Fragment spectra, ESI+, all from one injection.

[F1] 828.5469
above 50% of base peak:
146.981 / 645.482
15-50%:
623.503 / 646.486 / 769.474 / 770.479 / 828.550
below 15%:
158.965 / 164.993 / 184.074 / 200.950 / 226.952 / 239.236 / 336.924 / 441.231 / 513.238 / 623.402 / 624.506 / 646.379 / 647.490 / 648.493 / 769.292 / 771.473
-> Composition C46H80NNaO8P+; not identified further. Likely class: Glycerophospholipids. It comes off at 12.3 min.
Peak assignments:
  146.981 = C2H5NaO4P+
  513.238 = C27H39NaO6P+
  769.474 = C43H71NaO8P+ (C3H9N lost)
  828.550 = precursor

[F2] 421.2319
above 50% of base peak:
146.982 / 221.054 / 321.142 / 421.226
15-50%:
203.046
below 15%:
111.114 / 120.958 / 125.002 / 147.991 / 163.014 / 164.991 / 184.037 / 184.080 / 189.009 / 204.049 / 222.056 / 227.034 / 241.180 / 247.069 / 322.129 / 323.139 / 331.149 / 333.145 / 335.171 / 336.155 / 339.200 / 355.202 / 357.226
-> [M+Na]+ of C18H39O7P. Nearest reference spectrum Tri(butoxyethyl)phosphate, CCCCOCCOP(=O)(OCCOCCCC)OCCOCCCC; the fit is partial, so an isomer is as likely. Compound class: Organic acids and derivatives / Organic phosphoric acids and derivatives. It comes off at 7.8 min.
Peak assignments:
  146.982 = C2H5NaO4P+
  221.054 = C6H15NaO5P+
  241.180 = C14H25O3+ (C4H14NaO4P lost)
  247.069 = C8H17NaO5P+ (C10H22O2 lost)
  321.142 = C12H27NaO6P+ (C6H12O lost)

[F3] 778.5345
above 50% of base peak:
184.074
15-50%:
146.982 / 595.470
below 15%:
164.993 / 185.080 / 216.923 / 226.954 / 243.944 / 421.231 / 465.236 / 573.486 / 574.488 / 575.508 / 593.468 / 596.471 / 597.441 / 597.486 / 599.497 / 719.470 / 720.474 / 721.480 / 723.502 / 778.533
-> [M+H]+ of PC 36:6, C44H76NO8P. It comes off at 12.1 min.
Peak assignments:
  573.486 = C37H65O4+
  778.533 = precursor

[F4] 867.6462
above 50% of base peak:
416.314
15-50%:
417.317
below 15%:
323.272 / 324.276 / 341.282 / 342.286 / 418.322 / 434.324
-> Composition C52H87N2O8+; not identified further. Likely class: Steroids and steroid derivatives. It comes off at 5.7 min.
Peak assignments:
  323.272 = C24H35+
  341.282 = C24H37O+
  416.314 = C26H42NO3+
  434.324 = C26H44NO4+

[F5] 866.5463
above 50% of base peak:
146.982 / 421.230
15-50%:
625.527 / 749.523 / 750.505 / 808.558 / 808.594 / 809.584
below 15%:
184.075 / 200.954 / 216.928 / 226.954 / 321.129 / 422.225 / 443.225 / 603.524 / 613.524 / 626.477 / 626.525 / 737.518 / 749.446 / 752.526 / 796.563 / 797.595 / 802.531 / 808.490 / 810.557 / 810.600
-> Unassigned. It comes off at 8.8 min.

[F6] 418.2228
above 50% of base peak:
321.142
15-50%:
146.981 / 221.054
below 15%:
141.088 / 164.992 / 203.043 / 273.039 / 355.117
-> Unknown. It comes off at 6.3 min.

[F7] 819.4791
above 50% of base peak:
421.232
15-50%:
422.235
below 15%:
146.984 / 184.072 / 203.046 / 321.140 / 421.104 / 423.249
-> Composition C36H78NaO14P2+; not identified further. Likely class: Organic phosphoric acids and derivatives. It comes off at 6.8 min.
Peak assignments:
  146.984 = C4H4O4P+

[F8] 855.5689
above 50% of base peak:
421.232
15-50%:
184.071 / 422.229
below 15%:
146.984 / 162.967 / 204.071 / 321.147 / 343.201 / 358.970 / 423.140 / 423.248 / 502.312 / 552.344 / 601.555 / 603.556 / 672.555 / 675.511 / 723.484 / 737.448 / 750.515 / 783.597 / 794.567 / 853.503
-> No annotation. It comes off at 7.1 min.

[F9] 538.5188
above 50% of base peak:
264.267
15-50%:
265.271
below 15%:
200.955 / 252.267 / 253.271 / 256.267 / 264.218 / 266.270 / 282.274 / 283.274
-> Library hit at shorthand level: Cer 18:1;O2/16:0 | C34H67NO3 | [M+H]+. (ceramide). It comes off at 9.4 min.
Peak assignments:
  252.267 = C17H34N+
  264.267 = C18H34N+

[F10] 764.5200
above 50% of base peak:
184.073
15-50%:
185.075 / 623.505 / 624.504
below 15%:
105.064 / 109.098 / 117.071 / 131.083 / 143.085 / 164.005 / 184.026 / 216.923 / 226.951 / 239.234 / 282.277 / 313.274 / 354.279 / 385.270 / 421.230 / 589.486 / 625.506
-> Composition C43H75NO8P+; not identified further. Likely class: Glycerophospholipids. It comes off at 9.1 min.
Peak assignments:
  184.073 = C5H15NO4P+
  239.234 = C16H31O+
  623.505 = C41H67O4+ (C2H8NO4P lost)
  624.504 = C37H71NO4P+ (C6H4O4 lost)

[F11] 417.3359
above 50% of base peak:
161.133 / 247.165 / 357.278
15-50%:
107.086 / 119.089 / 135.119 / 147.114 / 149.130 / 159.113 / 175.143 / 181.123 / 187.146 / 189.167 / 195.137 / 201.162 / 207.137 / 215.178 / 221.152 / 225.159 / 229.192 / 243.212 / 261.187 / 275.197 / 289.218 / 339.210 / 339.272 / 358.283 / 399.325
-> Composition C27H45O3+; not identified further. Likely class: Steroids and steroid derivatives. It comes off at 7.1 min.
Peak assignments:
  107.086 = C8H11+
  161.133 = C12H17+
  181.123 = C11H17O2+
  195.137 = C12H19O2+
  201.162 = C15H21+
  207.137 = C13H19O2+
  215.178 = C16H23+
  221.152 = C14H21O2+ (C13H24O lost)
  229.192 = C17H25+ (C10H20O3 lost)
  243.212 = C18H27+ (C9H18O3 lost)
  261.187 = C17H25O2+ (C10H20O lost)
  289.218 = C19H29O2+ (C8H16O lost)
  357.278 = C24H37O2+ (C3H8O lost)
  399.325 = C27H43O2+ (H2O lost)
Ranked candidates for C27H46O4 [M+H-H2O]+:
  CC(C)OC(=O)CCC(C)C1CCC2C3CC(O)C4CC(O)CCC4(C)C3CCC12C (in silico): 12%
  CC(C)OC(=O)CCC(C)C1CCC2C3C(O)CC4CC(O)CCC4(C)C3CCC12C: 12%
  CC(C)OC1CC2CC(O)CCC2(C)C2CCC3(C)C(C(C)CCC(=O)O)CCC3C12: 6%
  something else: 70%

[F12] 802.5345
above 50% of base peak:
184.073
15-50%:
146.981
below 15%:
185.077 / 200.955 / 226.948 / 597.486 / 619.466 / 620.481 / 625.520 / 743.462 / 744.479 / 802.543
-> Composition C44H78NNaO8P+; not identified further. Likely class: Glycerophospholipids. It comes off at 9.0 min.
Peak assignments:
  146.981 = C2H5NaO4P+
  743.462 = C41H69NaO8P+ (C3H9N lost)

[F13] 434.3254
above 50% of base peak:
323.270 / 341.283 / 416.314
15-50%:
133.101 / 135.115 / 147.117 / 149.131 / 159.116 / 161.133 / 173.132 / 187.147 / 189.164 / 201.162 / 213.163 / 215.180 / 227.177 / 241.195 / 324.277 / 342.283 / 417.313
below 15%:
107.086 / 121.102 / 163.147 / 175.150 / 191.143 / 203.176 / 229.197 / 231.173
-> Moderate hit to Glycolithocholic acid, CC(CCC(=O)NCC(=O)O)C1CCC2C3CCC4CC(O)CCC4(C)C3CCC12C; C26H43NO4 as [M+H]+. The formula is firmer than the structure. Belongs to Lipids and lipid-like molecules > Steroids and steroid derivatives. It comes off at 5.7 min.
Peak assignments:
  107.086 = C8H11+
  121.102 = C9H13+
  133.101 = C10H13+
  135.115 = C10H15+
  147.117 = C11H15+
  149.131 = C11H17+
  159.116 = C12H15+
  161.133 = C12H17+
  163.147 = C12H19+
  173.132 = C13H17+
  187.147 = C14H19+
  189.164 = C14H21+
  201.162 = C15H21+
  213.163 = C16H21+
  215.180 = C16H23+
  227.177 = C17H23+
  241.195 = C18H25+ (C8H19NO4 lost)
  323.270 = C24H35+ (C2H9NO4 lost)
  341.283 = C24H37O+ (C2H7NO3 lost)
  416.314 = C26H42NO3+ (H2O lost)

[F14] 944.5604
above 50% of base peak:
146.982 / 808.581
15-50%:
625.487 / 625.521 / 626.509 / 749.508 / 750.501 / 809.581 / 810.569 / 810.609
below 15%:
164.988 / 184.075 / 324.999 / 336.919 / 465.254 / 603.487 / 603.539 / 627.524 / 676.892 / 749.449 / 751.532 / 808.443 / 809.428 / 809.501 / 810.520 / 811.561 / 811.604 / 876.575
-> Unknown. It comes off at 8.1 min.

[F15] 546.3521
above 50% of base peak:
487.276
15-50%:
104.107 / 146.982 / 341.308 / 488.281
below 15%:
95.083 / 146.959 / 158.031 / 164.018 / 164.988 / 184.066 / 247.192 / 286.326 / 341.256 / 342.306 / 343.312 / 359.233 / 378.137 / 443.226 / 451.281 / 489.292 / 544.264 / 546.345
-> [M+Na]+ of C26H54NO7P. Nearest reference: LPC 18:0; the fit is partial. Belongs to lysophosphatidylcholine. It comes off at 6.4 min.
Peak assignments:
  104.107 = C5H14NO+
  487.276 = C23H45NaO7P+ (C3H9N lost)
  546.345 = precursor

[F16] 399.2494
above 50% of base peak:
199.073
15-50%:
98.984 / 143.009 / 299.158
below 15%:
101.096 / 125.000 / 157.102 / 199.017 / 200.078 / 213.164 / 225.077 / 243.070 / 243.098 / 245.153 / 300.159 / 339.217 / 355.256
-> Formula C18H39O7P, ion [M+H]+. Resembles Tri(butoxyethyl)phosphate (CCCCOCCOP(=O)(OCCOCCCC)OCCOCCCC) but not peak for peak; possibly an isomer. Class: Organic acids and derivatives / Organic phosphoric acids and derivatives. It comes off at 6.2 min.
Peak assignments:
  125.000 = C2H6O4P+
  143.009 = C2H8O5P+
  199.073 = C6H16O5P+
  243.098 = C8H20O6P+ (C10H20O lost)
  299.158 = C12H28O6P+ (C6H12O lost)

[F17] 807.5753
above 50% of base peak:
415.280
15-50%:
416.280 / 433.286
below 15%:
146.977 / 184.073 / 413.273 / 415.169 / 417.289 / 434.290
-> Composition C48H80NaO8+; not identified further. Likely class: Steroids and steroid derivatives. It comes off at 5.7 min.

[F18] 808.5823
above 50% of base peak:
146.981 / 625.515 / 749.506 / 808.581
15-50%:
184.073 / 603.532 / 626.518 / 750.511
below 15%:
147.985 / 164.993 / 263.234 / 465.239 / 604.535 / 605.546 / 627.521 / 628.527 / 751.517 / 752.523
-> Composition C44H84NNaO8P+; not identified further. Likely class: Glycerophospholipids. It comes off at 7.6 min.
Peak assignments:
  146.981 = C2H5NaO4P+
  465.239 = C23H39NaO6P+
  749.506 = C41H75NaO8P+ (C3H9N lost)
  751.517 = C41H77NaO8P+ (C3H7N lost)
  808.581 = precursor

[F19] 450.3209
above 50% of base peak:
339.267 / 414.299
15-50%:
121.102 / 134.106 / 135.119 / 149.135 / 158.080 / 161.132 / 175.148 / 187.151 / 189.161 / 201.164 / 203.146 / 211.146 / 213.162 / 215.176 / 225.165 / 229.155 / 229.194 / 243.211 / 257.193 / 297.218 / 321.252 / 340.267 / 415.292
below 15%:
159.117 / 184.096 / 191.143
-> Composition C26H44NO5+; not identified further. Likely class: Steroids and steroid derivatives. It comes off at 6.1 min.
Peak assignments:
  121.102 = C9H13+
  158.080 = C7H12NO3+
  159.117 = C12H15+
  161.132 = C12H17+
  175.148 = C13H19+
  184.096 = C9H14NO3+
  191.143 = C13H19O+
  201.164 = C15H21+
  211.146 = C16H19+
  213.162 = C16H21+
  225.165 = C17H21+
  229.194 = C17H25+
  243.211 = C18H27+
  339.267 = C24H35O+ (C2H9NO4 lost)
  414.299 = C26H40NO3+ (2 H2O lost)

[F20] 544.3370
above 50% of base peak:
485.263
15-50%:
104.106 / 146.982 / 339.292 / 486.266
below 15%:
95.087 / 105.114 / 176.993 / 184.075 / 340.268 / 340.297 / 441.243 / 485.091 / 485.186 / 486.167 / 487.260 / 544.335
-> C26H52NNaO7P+; most likely C26H52NO7P as [M+Na]+. No structure assigned. Likely class: Glycerophospholipids. It comes off at 6.1 min.
Peak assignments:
  104.106 = C5H14NO+
  146.982 = C2H5NaO4P+
  184.075 = C12H10NO+
  485.263 = C23H43NaO7P+ (C3H9N lost)
  544.335 = precursor

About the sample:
Source given for the study: animalia
Acquired on: maXis
Preparation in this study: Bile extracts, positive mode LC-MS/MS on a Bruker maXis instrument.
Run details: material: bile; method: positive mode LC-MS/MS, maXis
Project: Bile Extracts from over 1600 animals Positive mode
